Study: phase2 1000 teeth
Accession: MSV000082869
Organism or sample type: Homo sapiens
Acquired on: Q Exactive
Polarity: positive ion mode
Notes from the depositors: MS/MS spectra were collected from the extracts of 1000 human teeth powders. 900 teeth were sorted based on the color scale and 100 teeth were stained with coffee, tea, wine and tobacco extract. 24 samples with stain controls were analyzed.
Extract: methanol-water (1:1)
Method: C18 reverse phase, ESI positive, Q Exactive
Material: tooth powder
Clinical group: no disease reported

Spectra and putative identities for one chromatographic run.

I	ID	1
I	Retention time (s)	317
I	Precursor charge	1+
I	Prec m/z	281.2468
81.070 [678][C6H9+] 83.086 [904][C6H11+] 93.070 [291][C7H9+] 95.085 [683][C7H11+] 97.101 [1000][C7H13+]
105.070 [222][C8H9+] 107.085 [367][C8H11+] 109.101 [512][C8H13+] 111.117 [417][C8H15+] 119.086 [285][C9H11+]
121.101 [405][C9H13+] 123.117 [307][C9H15+] 133.065 [159] 133.101 [397][C10H13+] 135.117 [308][C10H15+]
137.096 [172][C9H13O+] 137.132 [156][C10H17+] 147.117 [427][C11H15+] 149.132 [281][C11H17+] 151.112 [219][C10H15O+]
161.132 [342] 163.148 [272][C12H19+] 165.127 [220][C11H17O+] 175.148 [328] 179.143 [215][C12H19O+]
189.163 [178] 245.226 [905][C18H29+ (loss of 2 H2O)] 263.237 [606][C18H31O+ (loss of H2O)]
//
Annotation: Composition C18H33O2+; not identified further. Class: Fatty Acyls.

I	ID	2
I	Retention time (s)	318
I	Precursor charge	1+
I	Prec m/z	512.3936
81.070 [98][C6H9+] 84.081 [43][C5H10N+] 95.085 [24] 102.091 [204][C5H12NO+] 123.117 [270][C9H15+]
255.232 [491][C16H31O2+] 272.259 [31] 312.289 [1000][C19H38NO2+] 338.305 [41][C21H40NO2+] 512.394 [575][precursor]
//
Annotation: Tentative composition C29H54NO6+.

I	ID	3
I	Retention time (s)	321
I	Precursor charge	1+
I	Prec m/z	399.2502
83.086 [119][C6H11+] 98.984 [28] 101.060 [31] 101.096 [111][C6H13O+ (*CCOCCCC)] 107.085 [25]
111.044 [27] 119.086 [1000][C9H11+] 120.089 [693] 121.093 [190] 129.054 [23]
131.085 [21] 133.065 [36] 134.068 [29] 135.080 [31] 136.083 [42]
143.011 [82][C2H8O5P+] 147.065 [22] 199.073 [464][C6H16O5P+] 299.160 [151][C12H28O6P+ (*OP(=O)(OCCOCCCC)OCCOCCCC)] 339.159 [34]
371.027 [28]
//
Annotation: Best structure, with high confidence: Tri(butoxyethyl)phosphate, CCCCOCCOP(=O)(OCCOCCCC)OCCOCCCC (C18H39O7P, [M+H]+).
Possible structures for C18H39O7P [M+H]+ (probability): Tri(butoxyethyl)phosphate, CCCCOCCOP(=O)(OCCOCCCC)OCCOCCCC 0.92; something else 0.08

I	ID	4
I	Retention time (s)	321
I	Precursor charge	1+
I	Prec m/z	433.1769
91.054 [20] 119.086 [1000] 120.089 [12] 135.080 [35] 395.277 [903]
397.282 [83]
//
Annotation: Unknown.

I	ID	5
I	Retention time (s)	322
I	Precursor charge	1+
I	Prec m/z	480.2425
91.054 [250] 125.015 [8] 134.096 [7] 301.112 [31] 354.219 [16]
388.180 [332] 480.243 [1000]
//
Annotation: No confident match or formula.

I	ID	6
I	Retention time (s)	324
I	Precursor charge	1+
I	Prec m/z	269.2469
81.070 [176][C6H9+] 83.086 [266][C6H11+] 85.065 [100][C5H9O+] 85.101 [18] 93.070 [42][C7H9+]
95.085 [347][C7H11+] 97.101 [152][C7H13+] 99.080 [31] 107.086 [178][C8H11+] 109.101 [1000][C8H13+]
111.117 [244][C8H15+] 113.096 [18] 121.101 [207][C9H13+] 123.117 [692][C9H15+] 125.096 [33]
125.133 [33] 127.112 [221][C8H15O+] 135.117 [182][C10H15+] 137.132 [385][C10H17+] 149.133 [251]
151.148 [116][C11H19+] 163.148 [198] 165.163 [51][C12H21+] 177.164 [139] 191.179 [241][C14H23+ (loss of C3H10O2)]
193.195 [48][C14H25+ (loss of C3H8O2)] 233.226 [197][C17H29+ (loss of 2 H2O)] 269.247 [149][precursor]
//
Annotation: Likely formula C17H32O2 ([M+H]+, ion C17H33O2+).

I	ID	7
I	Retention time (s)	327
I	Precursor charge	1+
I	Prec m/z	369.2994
79.054 [108][C6H7+] 81.070 [910][C6H9+] 83.086 [197][C6H11+] 87.044 [49] 91.054 [51][C7H7+]
93.070 [176][C7H9+] 95.085 [813][C7H11+] 97.065 [82][C6H9O+] 97.101 [146][C7H13+] 105.070 [81][C8H9+]
107.085 [185][C8H11+] 109.101 [584][C8H13+] 119.085 [202][C9H11+] 121.101 [263][C9H13+] 123.117 [299][C9H15+]
133.101 [225][C10H13+] 135.116 [154][C10H15+] 137.133 [83][C10H17+] 147.117 [138][C11H15+] 149.133 [151][C11H17+]
161.133 [227][C12H17+] 163.148 [135][C12H19+] 175.148 [100][C13H19+] 179.180 [101][C13H23+] 245.226 [476]
263.236 [244][C18H31O+] 301.140 [256] 307.262 [1000]
//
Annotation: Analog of MG 18:2; mass difference +14.0157, +CH2. So [M+H]+ of C22H40O4. The scaffold is a hypothesis.

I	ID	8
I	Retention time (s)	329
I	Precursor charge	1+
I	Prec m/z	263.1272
81.070 [11] 83.049 [120][C5H7O+] 85.029 [42][C4H5O2+] 85.065 [10] 95.049 [1000][C6H7O+]
95.086 [10] 107.085 [26] 109.101 [10] 111.044 [25] 113.060 [42][C6H9O2+]
119.086 [18] 129.054 [35] 133.065 [278][C9H9O+] 133.101 [17] 135.080 [29]
157.101 [10] 171.117 [12] 173.096 [92][C12H13O+ (loss of C3H6O3)] 199.112 [14] 245.226 [10]
263.127 [149][precursor]
//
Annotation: Composition C15H19O4+; not identified further.

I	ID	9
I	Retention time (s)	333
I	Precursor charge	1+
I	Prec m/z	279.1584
80.948 [25] 81.070 [28] 93.070 [11] 95.086 [27] 109.101 [20]
119.086 [150][C9H11+] 121.101 [14] 131.085 [12] 133.101 [11] 143.086 [66][C11H11+]
149.023 [1000][C8H5O3+] 159.080 [18] 167.034 [12] 205.086 [12] 220.125 [35]
234.141 [16] 235.148 [85] 246.140 [110] 249.164 [241] 261.164 [198]
261.221 [17]
//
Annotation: Likely formula C16H22O4 ([M+H]+, ion C16H23O4+).
Possible structures for C16H22O4 [M+H]+ (probability): Dibutyl phthalate, CCCCOC(=O)c1ccccc1C(=O)OCCCC 0.19; Octyl hydrogen phthalate, CCCCCCCCOC(=O)c1ccccc1C(=O)O 0.07; Diisobutyl phthalate, CC(C)COC(=O)c1ccccc1C(=O)OCC(C)C 0.04; 2-O-butan-2-yl 1-O-butyl benzene-1,2-dicarboxylate, CCCCOC(=O)c1ccccc1C(=O)OC(C)CC 0.04; something else 0.66

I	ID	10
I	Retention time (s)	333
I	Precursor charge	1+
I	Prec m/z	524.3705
86.097 [168][C5H12N+] 104.107 [837][C5H14NO+] 125.000 [70][C2H6O4P+] 184.073 [1000][C5H15NO4P+] 258.110 [10]
341.305 [24] 506.361 [98][C26H53NO6P+ (loss of H2O)] 524.371 [224][precursor]
//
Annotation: [M+H]+ of LPC 18:0, C26H54NO7P (rule-based lipid annotation).

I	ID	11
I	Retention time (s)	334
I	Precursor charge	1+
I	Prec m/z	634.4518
85.101 [210][C6H13+ (*CCCCCC)] 87.044 [189][C4H7O2+] 89.060 [1000][C4H9O2+ (*CCOCCO)] 121.065 [211][C8H9O+] 131.070 [78][C6H11O3+]
133.086 [768][C6H13O3+ (*CCOCCOCCO)] 135.080 [42][C9H11O+] 147.080 [123][C10H11O+] 149.096 [66][C10H13O+] 163.112 [47][C11H15O+]
165.091 [146][C10H13O2+] 175.097 [37][C8H15O4+] 177.112 [206][C8H17O4+ (*CCOCCOCCOCCO)] 191.107 [41][C12H15O2+] 193.122 [29][C12H17O2+]
209.117 [60][C12H17O3+] 211.133 [32][C12H19O3+] 221.138 [30][C10H21O5+ (*CCOCCOCCOCCOCCO)] 235.133 [29] 247.206 [278][C17H27O+ (*CCOc1ccc(CCCCCCCCC)cc1)]
273.221 [37][C19H29O+] 291.232 [392][C19H31O2+ (*CCOCCOc1ccc(CCCCCCCCC)cc1)] 317.248 [26] 335.258 [76][C21H35O3+ (*CCOCCOCCOc1ccc(CCCCCCCCC)cc1)] 447.347 [35]
491.286 [47][C24H43O10+ (*c1ccc(OCCOCCOCCOCCOCCOCCOCCOCCOCCO)cc1)] 617.426 [118][C33H61O10+ (loss of NH3)] 634.453 [53][precursor]
//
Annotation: Nonoxynol-9, C33H60O10, [M+NH4]+, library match (level 2). SMILES CCCCCCCCCc1ccc(OCCOCCOCCOCCOCCOCCOCCOCCOCCO)cc1 A positional isomer or stereoisomer could give the same spectrum.

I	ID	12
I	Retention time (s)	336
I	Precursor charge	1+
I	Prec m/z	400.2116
83.049 [248][C5H7O+] 105.070 [11] 133.065 [1000][C9H9O+] 233.117 [441][C14H17O3+]
//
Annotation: Likely formula C23H26O5 ([M+NH4]+, ion C23H30NO5+).

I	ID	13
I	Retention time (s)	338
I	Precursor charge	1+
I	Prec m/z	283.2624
79.054 [181][C6H7+] 81.070 [839][C6H9+] 83.086 [1000][C6H11+] 85.101 [595][C6H13+] 93.070 [469][C7H9+]
95.086 [979][C7H11+] 97.065 [466][C6H9O+] 97.101 [983][C7H13+] 107.086 [586][C8H11+] 109.101 [610][C8H13+]
111.080 [366][C7H11O+] 111.117 [424][C8H15+] 121.101 [894][C9H13+] 123.117 [322][C9H15+] 125.096 [379][C8H13O+]
129.091 [172][C7H13O2+] 135.117 [957][C10H15+] 139.112 [444][C9H15O+] 149.133 [797][C11H17+] 153.127 [356][C10H17O+]
163.148 [616] 167.143 [246][C11H19O+] 177.164 [367] 181.159 [234][C12H21O+] 191.179 [280]
195.174 [188][C13H23O+ (loss of C5H12O)] 247.242 [932][C18H31+ (loss of 2 H2O)] 265.252 [504][C18H33O+ (loss of H2O)]
//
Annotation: Composition C18H35O2+; not identified further.

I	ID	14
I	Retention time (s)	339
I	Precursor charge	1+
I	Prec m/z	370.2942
81.070 [15] 85.101 [172][C6H13+] 89.060 [323] 91.054 [31] 93.070 [84][C7H9+]
95.049 [18] 95.085 [32] 107.086 [15] 109.101 [16] 119.086 [879][C9H11+]
120.089 [517] 121.065 [740][C8H9O+] 124.087 [36] 133.086 [192] 135.080 [16]
139.075 [76][C8H11O2+] 147.081 [60][C10H11O+] 165.091 [565][C10H13O2+] 176.107 [20] 177.111 [32]
183.102 [17] 209.117 [72] 219.015 [15] 221.079 [18] 227.128 [1000][C12H19O4+]
261.221 [17] 291.232 [40] 353.268 [15]
//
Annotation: Likely formula C21H36O4 ([M+NH4]+, ion C21H40NO4+).
Possible structures for C21H36O4 [M+NH4]+ (probability): CCCCCCC(C)(C)c1ccc(OCCOCCOCCO)cc1 0.13; 2-[2-[2-(4-nonylphenoxy)ethoxy]ethoxy]ethanol, CCCCCCCCCc1ccc(OCCOCCOCCO)cc1 0.06; something else 0.81

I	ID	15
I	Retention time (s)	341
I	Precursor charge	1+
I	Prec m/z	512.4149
87.044 [25] 89.060 [1000][C4H9O2+] 104.107 [58] 105.110 [14] 107.070 [11]
131.070 [18] 133.086 [781][C6H13O3+] 177.112 [228][C8H17O4+] 239.148 [41][C10H23O6+] 256.263 [20]
283.176 [42][C12H27O7+] 312.138 [12] 327.201 [490][C14H31O8+]
//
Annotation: Likely formula C26H54O8 ([M+NH4]+, ion C26H58NO8+). Class: Organooxygen compounds.
Possible structures for C26H54O8 [M+NH4]+ (probability): Dodecylheptaglycol, CCCCCCCCCCCCOCCOCCOCCOCCOCCOCCOCCO 0.30; CCCCCCCCCCC(C)OCCOCCOCCOCCOCCOCCOCCO (in silico) 0.05; something else 0.65

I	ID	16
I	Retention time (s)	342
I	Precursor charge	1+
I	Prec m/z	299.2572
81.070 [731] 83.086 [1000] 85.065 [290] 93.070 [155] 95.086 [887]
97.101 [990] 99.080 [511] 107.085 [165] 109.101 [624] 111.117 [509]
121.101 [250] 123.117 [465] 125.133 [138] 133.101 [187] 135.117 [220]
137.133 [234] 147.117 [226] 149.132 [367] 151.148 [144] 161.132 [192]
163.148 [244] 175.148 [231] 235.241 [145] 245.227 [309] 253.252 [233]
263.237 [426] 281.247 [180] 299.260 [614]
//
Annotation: Unassigned.

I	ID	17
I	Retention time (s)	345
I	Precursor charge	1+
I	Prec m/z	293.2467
81.070 [172][C6H9+] 93.070 [45][C7H9+] 95.085 [284][C7H11+] 105.070 [56][C8H9+] 107.086 [75][C8H11+]
109.101 [151][C8H13+] 119.086 [98][C9H11+] 121.101 [93][C9H13+] 123.117 [86][C9H15+] 133.101 [85][C10H13+]
135.117 [127][C10H15+] 137.096 [61][C9H13O+] 145.101 [57][C11H13+] 147.117 [103][C11H15+] 149.023 [251]
149.133 [109][C11H17+] 151.148 [54][C11H19+] 161.132 [74][C12H17+] 163.148 [59][C12H19+] 173.132 [56]
175.148 [104][C13H19+] 187.148 [100] 201.164 [211] 215.180 [57][C16H23+ (loss of C3H10O2)] 231.211 [131][C17H27+ (loss of C2H6O2)]
257.226 [1000][C19H29+ (loss of 2 H2O)] 275.237 [388][C19H31O+ (loss of H2O)] 293.247 [106][precursor]
//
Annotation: Likely formula C19H32O2 ([M+H]+, ion C19H33O2+).

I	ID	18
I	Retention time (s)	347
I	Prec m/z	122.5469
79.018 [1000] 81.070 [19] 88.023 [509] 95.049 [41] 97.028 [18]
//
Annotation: Not annotated.

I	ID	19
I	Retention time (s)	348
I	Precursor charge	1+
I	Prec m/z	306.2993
77.067 [12] 81.070 [19] 83.086 [18] 85.101 [1000][C6H13+] 89.060 [377]
95.086 [18] 99.117 [126][C7H15+] 107.070 [772][C4H11O3+] 113.060 [26] 113.132 [56][C8H17+]
127.148 [33] 152.071 [71] 153.074 [63] 162.117 [13] 168.018 [12]
168.793 [14] 171.138 [94] 264.197 [20] 265.171 [21] 265.198 [252]
270.230 [16] 288.238 [29] 289.273 [287][C17H37O3+ (loss of NH3)]
//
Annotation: Likely formula C17H36O3 ([M+NH4]+, ion C17H40NO3+).
Possible structures for C17H36O3 [M+NH4]+ (probability): 2-(2-tridecoxyethoxy)ethanol, CCCCCCCCCCCCCOCCOCCO 0.16; 2-[2-(11-methyldodecoxy)ethoxy]ethanol, CC(C)CCCCCCCCCCOCCOCCO 0.08; CCC(C)CCCCCCCCCOCCOCCO (in silico) 0.03; something else 0.73

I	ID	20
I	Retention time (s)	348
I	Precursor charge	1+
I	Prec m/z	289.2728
85.101 [1000][C6H13+] 89.060 [447] 90.977 [131] 95.085 [21] 99.117 [46][C7H15+]
107.070 [386][C4H11O3+] 124.087 [27] 141.986 [26] 171.138 [285] 191.179 [30]
217.196 [33] 226.119 [21]
//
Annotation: Likely formula C17H36O3 ([M+H]+, ion C17H37O3+).
Possible structures for C17H36O3 [M+H]+ (probability): 2-(2-tridecoxyethoxy)ethanol, CCCCCCCCCCCCCOCCOCCO 0.39; 2-[2-(11-methyldodecoxy)ethoxy]ethanol, CC(C)CCCCCCCCCCOCCOCCO 0.04; CCC(C)CCCCCCCCCOCCOCCO (in silico) 0.03; something else 0.54
